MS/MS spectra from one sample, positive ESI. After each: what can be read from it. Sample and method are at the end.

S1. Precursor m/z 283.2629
81.071 21 C6H9+ | 89.060 82 | 95.086 19 C7H11+ (loss of C11H24O2) | 97.102 16 C7H13+ (loss of C11H22O2) | 109.102 16 C8H13+ (loss of C10H22O2) | 121.101 19 C9H13+ (loss of C9H22O2) | 133.086 73 | 135.117 15 C10H15+ (loss of C8H20O2) | 137.133 16 C10H17+ (loss of C8H18O2) | 247.243 22 C18H31+ (loss of 2 H2O) | 265.179 21 | 265.218 41 | 265.255 15 | 283.264 100 precursor
Assignment: Ion formula C18H35O2+; adduct and structure open. Confidence 0.99. Retention time: 26.4 min.

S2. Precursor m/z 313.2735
80.948 4 | 83.086 7 C6H11+ | 109.102 8 C8H13+ | 111.118 8 C8H15+ | 123.117 6 C9H15+ (loss of C10H22O3) | 159.021 11 | 215.083 48 | 217.196 9 C16H25+ (loss of C3H12O3) | 235.205 14 C16H27O+ (loss of C3H10O2) | 253.216 18 C16H29O2+ (loss of C3H8O) | 271.146 7 | 271.227 100 C16H31O3+ (loss of C3H6) | 295.226 6 | 313.275 48 precursor
Assignment: Ion formula C19H37O3+; adduct and structure open. Confidence 0.92. Retention time: 26.6 min.

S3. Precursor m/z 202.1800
58.066 1 | 84.081 2 C5H10N+ (loss of C6H14O2) | 86.097 5 C5H12N+ (loss of C6H12O2) | 100.113 10 C6H14N+ (loss of C5H10O2) | 101.096 3 C6H13O+ (loss of C5H11NO) | 102.092 43 C5H12NO+ (loss of C6H12O) | 113.964 3 | 126.128 1 | 141.959 4 | 144.138 6 C8H18NO+ (loss of C3H6O) | 159.969 2 | 177.956 3 | 184.170 4 C11H22NO+ (loss of H2O) | 202.180 100 precursor
Assignment: Ion formula C11H24NO2+; adduct and structure open. Confidence 1.00. Retention time: 26.6 min.
Chance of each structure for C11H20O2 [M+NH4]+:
  Cyclohexyl isovalerate, CC(C)CC(=O)OC1CCCCC1: 27%
  none of these: 73%

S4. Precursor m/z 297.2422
55.912 6 | 81.071 11 C6H9+ | 95.087 8 | 109.101 11 C8H13+ (loss of C10H20O3) | 123.117 11 C9H15+ (loss of C9H18O3) | 141.127 8 C9H17O+ (loss of C9H16O2) | 184.899 8 | 212.777 9 | 243.210 8 C18H27+ (loss of 3 H2O) | 251.237 8 C17H31O+ (loss of CH2O2) | 256.264 9 | 261.221 13 C18H29O+ (loss of 2 H2O) | 279.232 100 C18H31O2+ (loss of H2O) | 281.051 54
Assignment: Ion formula C18H33O3+; adduct and structure open. Confidence 1.00. Retention time: 27.4 min.

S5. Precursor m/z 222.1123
58.066 5 C3H8N+ (loss of C9H8O3) | 119.049 6 C8H7O+ (loss of C4H9NO2) | 133.892 1 | 138.947 1 | 163.039 2 C9H7O3+ (loss of C3H9N) | 163.076 1 C10H11O2+ (loss of C2H5NO) | 178.123 19 C11H16NO+ (loss of CO2) | 222.113 100 precursor
Assignment: Ion formula C12H16NO3+; adduct and structure open. Confidence 1.00. Retention time: 28.2 min.
Chance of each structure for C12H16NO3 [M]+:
  C[N+](C)(C)CC(=O)c1ccc(C(=O)O)cc1 (in silico): 9%
  C[N+](C)(C)C(C(=O)O)C(=O)c1ccccc1 (in silico): 7%
  none of these: 84%

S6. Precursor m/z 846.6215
71.016 3 | 71.019 21 | 71.023 5 | 72.061 2 | 86.109 2 | 105.984 2 | 184.073 82 | 185.076 2 | 198.847 2 | 463.108 2 | 654.430 3 | 661.612 100 C43H81O4+ (loss of C3H8NO6P) | 723.851 5
Assignment: Lipid: PS 40:1 (C46H88NO10P, [M+H]+). Retention time: 28.3 min.

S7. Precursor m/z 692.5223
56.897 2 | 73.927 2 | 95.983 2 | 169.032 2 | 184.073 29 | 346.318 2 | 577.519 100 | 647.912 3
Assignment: Ion formula C37H75NO8P+; adduct and structure open. Likely class: Glycerophospholipids. Confidence 0.92. Retention time: 28.5 min.

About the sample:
Organism: Mus musculus
MS platform: Q Exactive
Preparation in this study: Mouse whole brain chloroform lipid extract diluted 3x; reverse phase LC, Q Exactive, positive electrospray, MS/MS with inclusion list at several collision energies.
Sample: extract: chloroform lipid extract, 3x diluted; material: whole brain; genotype: wild type
Data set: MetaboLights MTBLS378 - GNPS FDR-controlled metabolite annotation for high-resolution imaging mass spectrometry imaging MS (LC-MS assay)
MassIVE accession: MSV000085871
